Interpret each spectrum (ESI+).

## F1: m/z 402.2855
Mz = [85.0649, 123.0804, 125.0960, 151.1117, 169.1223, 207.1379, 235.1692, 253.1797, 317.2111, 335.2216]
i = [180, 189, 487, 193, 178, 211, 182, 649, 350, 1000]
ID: C21H40NO6+; most likely C21H36O6 as [M+NH4]+. No structure assigned. RT = 8.3 min.
Fragment ions: 335.2216 C20H31O4+ (loss of CH9NO2); 317.2111 C20H29O3+ (loss of CH11NO3); 253.1797 C15H25O3+; 207.1379 C13H19O2+; 169.1223 C10H17O2+; 151.1117 C10H15O+; 85.0649 C5H9O+

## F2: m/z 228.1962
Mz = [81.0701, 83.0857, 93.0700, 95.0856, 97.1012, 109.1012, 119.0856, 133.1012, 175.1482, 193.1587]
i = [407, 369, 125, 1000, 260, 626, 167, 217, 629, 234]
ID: Ion formula C13H26NO2+; adduct and structure open. Likely class: Fatty Acyls. RT = 8.3 min.
Fragment ions: 193.1587 C13H21O+ (loss of H2O + NH3); 175.1482 C13H19+ (loss of 2 H2O + NH3); 119.0856 C9H11+; 109.1012 C8H13+; 97.1012 C7H13+; 95.0856 C7H11+; 93.0700 C7H9+; 83.0857 C6H11+; 81.0701 C6H9+

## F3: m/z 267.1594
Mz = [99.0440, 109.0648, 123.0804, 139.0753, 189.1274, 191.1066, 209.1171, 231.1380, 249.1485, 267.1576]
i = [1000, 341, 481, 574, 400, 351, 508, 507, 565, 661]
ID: Ion formula C15H23O4+; adduct and structure open. RT = 8.3 min.
Fragment ions: 267.1576 C15H23O4+ (precursor); 249.1485 C15H21O3+ (loss of H2O); 231.1380 C15H19O2+ (loss of 2 H2O); 209.1171 C12H17O3+ (loss of C3H6O); 191.1066 C12H15O2+ (loss of C3H8O2); 189.1274 C13H17O+ (loss of C2H6O3); 139.0753 C8H11O2+; 109.0648 C7H9O+; 99.0440 C5H7O2+

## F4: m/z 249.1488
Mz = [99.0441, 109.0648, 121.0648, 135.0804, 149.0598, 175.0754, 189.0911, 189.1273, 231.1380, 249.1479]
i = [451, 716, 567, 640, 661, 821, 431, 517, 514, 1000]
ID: Ion formula C15H21O3+; adduct and structure open. RT = 8.3 min.
Fragment ions: 249.1479 C15H21O3+ (precursor); 231.1380 C15H19O2+ (loss of H2O); 189.1273 C13H17O+ (loss of C2H4O2); 189.0911 C12H13O2+ (loss of C3H8O); 175.0754 C11H11O2+ (loss of C4H10O); 149.0598 C9H9O2+; 109.0648 C7H9O+; 99.0441 C5H7O2+

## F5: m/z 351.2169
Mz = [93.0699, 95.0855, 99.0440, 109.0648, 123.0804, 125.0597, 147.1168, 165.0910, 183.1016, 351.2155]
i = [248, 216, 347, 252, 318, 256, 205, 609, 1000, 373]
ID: Ion formula C20H31O5+; adduct and structure open. RT = 8.3 min.
Fragment ions: 351.2155 C20H31O5+ (precursor); 183.1016 C10H15O3+; 165.0910 C10H13O2+; 147.1168 C11H15+; 125.0597 C7H9O2+; 109.0648 C7H9O+; 99.0440 C5H7O2+; 95.0855 C7H11+; 93.0699 C7H9+

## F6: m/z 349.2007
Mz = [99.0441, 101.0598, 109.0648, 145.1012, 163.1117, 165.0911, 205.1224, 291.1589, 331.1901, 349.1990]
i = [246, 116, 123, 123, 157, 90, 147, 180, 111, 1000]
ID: Ion formula C20H29O5+; adduct and structure open. RT = 8.3 min.
Fragment ions: 349.1990 C20H29O5+ (precursor); 331.1901 C20H27O4+ (loss of H2O); 291.1589 C17H23O4+ (loss of C3H6O); 205.1224 C13H17O2+; 165.0911 C10H13O2+; 163.1117 C11H15O+; 109.0648 C7H9O+; 101.0598 C5H9O2+; 99.0441 C5H7O2+

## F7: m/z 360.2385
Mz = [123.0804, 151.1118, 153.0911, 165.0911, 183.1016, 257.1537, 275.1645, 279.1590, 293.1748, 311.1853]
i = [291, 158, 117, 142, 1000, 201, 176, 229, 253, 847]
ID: C18H34NO6+; most likely C18H30O6 as [M+NH4]+. No structure assigned. RT = 8.3 min.
Fragment ions: 311.1853 C17H27O5+ (loss of CH7NO); 293.1748 C17H25O4+ (loss of CH9NO2); 279.1590 C16H23O4+ (loss of C2H11NO2); 275.1645 C17H23O3+ (loss of CH11NO3); 257.1537 C17H21O2+; 183.1016 C10H15O3+; 165.0911 C10H13O2+; 153.0911 C9H13O2+; 151.1118 C10H15O+

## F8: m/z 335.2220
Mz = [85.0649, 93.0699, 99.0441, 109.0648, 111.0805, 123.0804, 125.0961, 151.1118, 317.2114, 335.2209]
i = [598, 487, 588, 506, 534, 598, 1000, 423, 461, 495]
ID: Ion formula C20H31O4+; adduct and structure open. RT = 8.3 min.
Fragment ions: 335.2209 C20H31O4+ (precursor); 317.2114 C20H29O3+ (loss of H2O); 151.1118 C10H15O+; 111.0805 C7H11O+; 109.0648 C7H9O+; 99.0441 C5H7O2+; 93.0699 C7H9+; 85.0649 C5H9O+

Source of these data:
Source given for the study: environmental samples
Instrument: Q Exactive
Study design: Non-targeted metabolomics of dissolved organic matter extracted from seawater of a Patagonian fjord. Samples were taken at several stations and depths.
Preparation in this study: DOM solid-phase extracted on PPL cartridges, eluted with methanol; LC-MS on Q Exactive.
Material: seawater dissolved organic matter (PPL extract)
Setting: water depth 900 m
Extract: PPL solid-phase extraction, methanol
Project: DOM - Patagonia Fjord
